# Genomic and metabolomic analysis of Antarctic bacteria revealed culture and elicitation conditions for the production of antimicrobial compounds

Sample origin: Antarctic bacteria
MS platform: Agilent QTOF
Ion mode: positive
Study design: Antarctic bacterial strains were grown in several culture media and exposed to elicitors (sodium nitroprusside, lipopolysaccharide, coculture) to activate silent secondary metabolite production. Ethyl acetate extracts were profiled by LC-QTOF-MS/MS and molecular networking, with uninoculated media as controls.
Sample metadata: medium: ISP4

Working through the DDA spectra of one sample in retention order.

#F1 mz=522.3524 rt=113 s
184.072|15 "C5H15NO4P+"; 124.999|53 "C2H6O4P+"; 104.107|25 "C5H14NO+"; 98.984|24 "H4O4P+"; 87.101|8; 86.097|100 "C5H12N+"; 72.080|21; 72.069|6; 71.073|24; 69.070|9 "C5H9+"; 60.080|44 "C3H10N+"; 58.064|6 "C3H8N+"; 56.049|6 "C3H6N+"; 55.053|14 "C4H7+"
Identity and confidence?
C26H53NO7P, [M]+: LPC 18:1 or an isomer (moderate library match).

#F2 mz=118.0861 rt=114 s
90.903|9; 63.942|5; 63.020|25; 58.064|100 "C3H8N+ (loss of C2H4O2)"
Which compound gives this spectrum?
Composition C5H12NO2+; not identified further.

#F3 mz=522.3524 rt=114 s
184.071|9 "C5H15NO4P+"; 166.063|6 "C5H13NO3P+"; 124.999|59 "C2H6O4P+"; 105.110|6; 104.106|32 "C5H14NO+"; 98.984|23 "H4O4P+"; 87.098|6; 86.096|100 "C5H12N+"; 72.081|14 "C4H10N+"; 71.072|23; 69.068|7 "C5H9+"; 60.081|42 "C3H10N+"; 58.067|7; 55.053|17 "C4H7+"
Annotation?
Composition C26H53NO7P+; not identified further. Likely class: Glycerophospholipids.

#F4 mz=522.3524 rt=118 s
184.070|12; 166.062|5 "C5H13NO3P+"; 124.999|60 "C2H6O4P+"; 105.106|5; 104.106|48 "C5H14NO+"; 98.984|30 "H4O4P+"; 87.100|4; 86.096|100 "C5H12N+"; 83.083|6; 72.079|14; 71.074|10; 60.081|52 "C3H10N+"; 56.048|5 "C3H6N+"; 55.054|18 "C4H7+"
Identity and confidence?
Tentative: LPC 18:1 (C26H53NO7P, [M]+).

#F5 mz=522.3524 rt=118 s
184.074|8; 125.000|85 "C2H6O4P+"; 104.107|36 "C5H14NO+"; 98.983|12 "H4O4P+"; 87.099|6; 86.096|100 "C5H12N+"; 81.072|5; 72.080|23 "C4H10N+"; 71.072|35; 70.071|7; 69.069|13 "C5H9+"; 67.053|5 "C5H7+"; 60.081|43 "C3H10N+"; 55.054|9 "C4H7+"
Best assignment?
Composition C26H53NO7P+; not identified further.

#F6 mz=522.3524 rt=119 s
184.075|11 "C12H10NO+"; 166.064|8; 127.002|7; 124.998|53 "C2H6O4P+"; 104.106|23 "C5H14NO+"; 98.983|18 "H4O4P+"; 86.097|100 "C5H12N+"; 83.084|8 "C6H11+"; 72.081|24; 71.073|13; 60.080|32 "C3H10N+"; 59.071|6; 57.071|8 "C4H9+"; 55.055|12 "C4H7+"
Best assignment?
Tentative: LPC 18:1 (C26H53NO7P, [M]+).

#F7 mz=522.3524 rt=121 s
184.071|8 "C5H15NO4P+"; 166.064|19 "C12H8N+"; 124.999|47 "C2H6O4P+"; 104.107|35 "C5H14NO+"; 98.984|27 "H4O4P+"; 86.097|100 "C5H12N+"; 81.071|6 "C6H9+"; 73.082|6; 72.079|18 "C4H10N+"; 71.071|29; 69.068|7 "C5H9+"; 60.081|24 "C3H10N+"; 58.065|7 "C3H8N+"; 55.054|17 "C4H7+"
Annotation?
Composition C26H53NO7P+; not identified further.

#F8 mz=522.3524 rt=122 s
166.066|6 "C12H8N+"; 124.999|56 "C2H6O4P+"; 105.111|5; 104.107|28 "C5H14NO+"; 98.985|13 "H4O4P+"; 87.101|13; 86.096|100 "C5H12N+"; 72.082|17 "C4H10N+"; 71.072|12; 61.084|11; 60.081|37 "C3H10N+"; 57.069|6 "C4H9+"; 56.049|8 "C3H6N+"; 55.054|12 "C4H7+"
What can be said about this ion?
Composition C26H53NO7P+; not identified further. Likely class: Glycerophospholipids.

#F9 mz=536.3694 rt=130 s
184.072|9 "C5H15NO4P+"; 166.063|11; 124.999|56 "C2H6O4P+"; 104.107|28 "C5H14NO+"; 98.984|20 "H4O4P+"; 86.097|100 "C5H12N+"; 81.069|8 "C6H9+"; 71.074|15; 69.069|13 "C5H9+"; 60.080|37 "C3H10N+"; 58.065|7 "C3H8N+"; 57.070|16 "C4H9+"; 56.048|12 "C3H6N+"; 55.054|18 "C4H7+"
What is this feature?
Lipid LPC 19:1 (C27H54NO7P, [M+H]+); chains and positions are not fixed.

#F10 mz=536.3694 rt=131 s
124.999|66 "C2H6O4P+"; 104.107|43 "C5H14NO+"; 98.983|26 "H4O4P+"; 88.075|7 "C4H10NO+"; 87.099|14; 86.096|100 "C5H12N+"; 83.087|11 "C6H11+"; 71.073|27; 70.064|7 "C4H8N+"; 69.069|15 "C5H9+"; 61.084|7; 60.080|22 "C3H10N+"; 57.071|9 "C4H9+"; 56.048|7
Identity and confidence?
Lipid LPC 19:1 (C27H54NO7P, [M+H]+); chains and positions are not fixed.

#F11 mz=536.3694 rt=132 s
184.071|16; 166.061|5 "C5H13NO3P+"; 125.000|73 "C2H6O4P+"; 105.108|5; 104.107|34 "C5H14NO+"; 98.985|20 "H4O4P+"; 86.096|100 "C5H12N+"; 83.086|7 "C6H11+"; 71.072|23; 70.065|10 "C4H8N+"; 69.069|5 "C5H9+"; 60.081|31 "C3H10N+"; 57.070|12 "C4H9+"; 55.054|17 "C4H7+"
Best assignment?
Lipid LPC 19:1 (C27H54NO7P, [M+H]+); chains and positions are not fixed.

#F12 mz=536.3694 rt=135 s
184.073|8; 166.064|10; 124.999|52 "C2H6O4P+"; 105.110|6; 104.107|24 "C5H14NO+"; 98.983|18 "H4O4P+"; 87.100|11; 86.096|100 "C5H12N+"; 83.087|4 "C6H11+"; 71.074|14; 60.080|23 "C3H10N+"; 59.071|4; 57.069|4 "C4H9+"; 55.055|13 "C4H7+"
Annotation?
Lipid LPC 19:1 (C27H54NO7P, [M+H]+); chains and positions are not fixed.

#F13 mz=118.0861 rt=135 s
77.035|16; 64.927|16; 58.065|100 "C3H8N+ (loss of C2H4O2)"; 55.937|4; 50.014|20
Identity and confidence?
Composition C5H12NO2+; not identified further.

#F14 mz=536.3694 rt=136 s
184.071|7 "C5H15NO4P+"; 166.060|6; 124.999|53 "C2H6O4P+"; 104.107|56 "C5H14NO+"; 98.983|15 "H4O4P+"; 87.102|6; 86.096|100 "C5H12N+"; 81.069|6 "C6H9+"; 71.073|14; 70.068|7; 69.069|8 "C5H9+"; 60.080|41 "C3H10N+"; 57.069|6 "C4H9+"; 55.054|25 "C4H7+"
Annotation?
Lipid LPC 19:1 (C27H54NO7P, [M+H]+); chains and positions are not fixed.

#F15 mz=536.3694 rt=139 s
184.072|13 "C5H15NO4P+"; 166.061|6 "C5H13NO3P+"; 124.999|62 "C2H6O4P+"; 105.111|5; 104.106|45 "C5H14NO+"; 98.982|15 "H4O4P+"; 87.099|5; 86.097|100 "C5H12N+"; 81.071|7; 71.073|18; 60.081|33 "C3H10N+"; 57.067|7; 56.049|7 "C3H6N+"; 55.054|11 "C4H7+"
Annotation?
Lipid LPC 19:1 (C27H54NO7P, [M+H]+); chains and positions are not fixed.

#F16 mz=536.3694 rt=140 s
184.071|18 "C5H15NO4P+"; 166.061|9 "C5H13NO3P+"; 125.000|57 "C2H6O4P+"; 104.107|45 "C5H14NO+"; 98.984|14 "H4O4P+"; 86.096|100 "C5H12N+"; 83.084|5 "C6H11+"; 81.070|7 "C6H9+"; 71.072|14; 70.065|6 "C4H8N+"; 69.070|10 "C5H9+"; 60.080|38 "C3H10N+"; 57.069|6 "C4H9+"; 55.053|9 "C4H7+"
Annotation?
Lipid LPC 19:1 (C27H54NO7P, [M+H]+); chains and positions are not fixed.

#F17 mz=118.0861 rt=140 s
62.015|2; 58.065|100 "C3H8N+ (loss of C2H4O2)"; 56.047|56; 55.935|44; 51.022|58 "C4H3+ (loss of CH9NO2)"
What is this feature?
Composition C5H12NO2+; not identified further.

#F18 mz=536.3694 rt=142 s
184.070|10; 166.060|7; 124.999|42 "C2H6O4P+"; 104.106|34 "C5H14NO+"; 98.984|17 "H4O4P+"; 95.085|6 "C7H11+"; 86.096|100 "C5H12N+"; 83.085|6 "C6H11+"; 71.072|8; 69.069|9 "C5H9+"; 60.080|22 "C3H10N+"; 57.070|8 "C4H9+"; 56.050|6 "C3H6N+"; 55.054|21 "C4H7+"
Annotation?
Lipid LPC 19:1 (C27H54NO7P, [M+H]+); chains and positions are not fixed.

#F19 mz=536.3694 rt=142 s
184.073|16 "C5H15NO4P+"; 166.063|10; 124.999|96 "C2H6O4P+"; 104.106|56 "C5H14NO+"; 98.983|34 "H4O4P+"; 88.075|10 "C4H10NO+"; 86.096|100 "C5H12N+"; 83.085|11 "C6H11+"; 71.073|31; 69.069|18 "C5H9+"; 67.057|9; 60.080|49 "C3H10N+"; 56.050|10 "C3H6N+"; 55.055|22 "C4H7+"
Which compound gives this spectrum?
Lipid LPC 19:1 (C27H54NO7P, [M+H]+); chains and positions are not fixed.

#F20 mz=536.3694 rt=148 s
184.069|14; 125.000|52 "C2H6O4P+"; 104.106|48 "C5H14NO+"; 98.983|14 "H4O4P+"; 88.075|14 "C4H10NO+"; 86.096|100 "C5H12N+"; 83.085|9 "C6H11+"; 71.072|19; 70.064|29 "C4H8N+"; 69.071|20 "C5H9+"; 60.080|34 "C3H10N+"; 58.064|8 "C3H8N+"; 57.070|23 "C4H9+"; 55.053|28 "C4H7+"
Identity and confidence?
Lipid LPC 19:1 (C27H54NO7P, [M+H]+); chains and positions are not fixed.
